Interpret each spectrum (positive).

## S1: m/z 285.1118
199.075[5] <C13H11O2+>
210.067[6] <C14H10O2+•>
211.075[17] <C14H11O2+>
224.083[4] <C15H12O2+•>
225.091[10] <C15H13O2+>
226.098[11] <C15H14O2+•>
227.070[21] <C14H11O3+>
242.093[9] <C15H14O3+•>
253.086[5] <C16H13O3+>
254.094[14] <C16H14O3+•>
255.065[14] <C15H11O4+>
257.117[9] <C16H17O3+>
270.088[30] <C16H14O4+•>
285.112[100] <C17H17O4+ (precursor)>
Interpretation: Composition C17H17O4+; not identified further. Estimated probability 1.00. Energy setting: 27.5.

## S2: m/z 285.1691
67.055[33] <C5H7+>
81.070[100] <C6H9+>
91.055[26] <C7H7+>
105.070[42] <C8H9+>
119.086[30] <C9H11+>
123.117[28] <C9H15+>
147.117[72] <C11H15+>
165.127[35] <C11H17O+>
182.072[30]
210.067[75]
225.091[78]
253.086[72]
254.093[26]
285.168[37] <C15H25O5+ (precursor)>
Interpretation: Composition C15H25O5+; not identified further. Estimated probability 0.98. Energy setting: 27.5.

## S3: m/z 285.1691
57.034[23] <C3H5O+>
67.055[34] <C5H7+>
69.071[19] <C5H9+>
79.055[21] <C6H7+>
81.070[100] <C6H9+>
91.055[25] <C7H7+>
95.086[22] <C7H11+>
105.070[41] <C8H9+>
119.086[28] <C9H11+>
121.101[21] <C9H13+>
123.117[30] <C9H15+>
147.117[73] <C11H15+>
165.127[35] <C11H17O+>
285.169[34] <C15H25O5+ (precursor)>
Interpretation: Composition C15H25O5+; not identified further. Estimated probability 0.99. Energy setting: 27.5.

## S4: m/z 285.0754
168.057[9] <C12H8O+•>
197.059[8] <C13H9O2+>
213.054[13] <C13H9O3+>
214.062[6] <C13H10O3+•>
238.026[8]
239.034[6]
240.041[7] <C14H8O4+•>
241.049[16] <C14H9O4+>
242.057[17] <C14H10O4+•>
253.049[32] <C15H9O4+>
255.029[6]
257.080[7] <C15H13O4+>
270.052[31] <C15H10O5+•>
285.075[100] <C16H13O5+ (precursor)>
Interpretation: C16H13O5+; most likely C16H12O5 as [M+H]+. No structure assigned. Estimated probability 0.84. Energy setting: 27.5.
Possible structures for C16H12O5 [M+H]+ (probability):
0.07 COC1=CC(=O)c2c(cc(OC)c3cc(O)ccc23)C1=O
0.03 denbinobin, COC1=CC(=O)c2ccc3cc(OC)cc(O)c3c2C1=O
0.90 none of these

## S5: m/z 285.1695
67.055[35] <C5H7+>
69.071[21] <C5H9+>
79.055[25] <C6H7+>
81.070[100] <C6H9+>
91.055[33] <C7H7+>
95.086[23] <C7H11+>
105.070[65] <C8H9+>
119.086[41] <C9H11+>
121.101[21] <C9H13+>
123.117[33] <C9H15+>
147.117[89] <C11H15+>
165.127[42] <C11H17O+>
229.143[45] <C12H21O4+>
285.168[40] <C15H25O5+ (precursor)>
Interpretation: Composition C15H25O5+; not identified further. Estimated probability 0.99. Energy setting: 27.5.

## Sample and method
Species named by the depositors: Dioscorea bulbifera
Instrument: Q Exactive
Data set: Reference metabolome of Dioscorea bulbifera, several tissues, redundant spectra removed
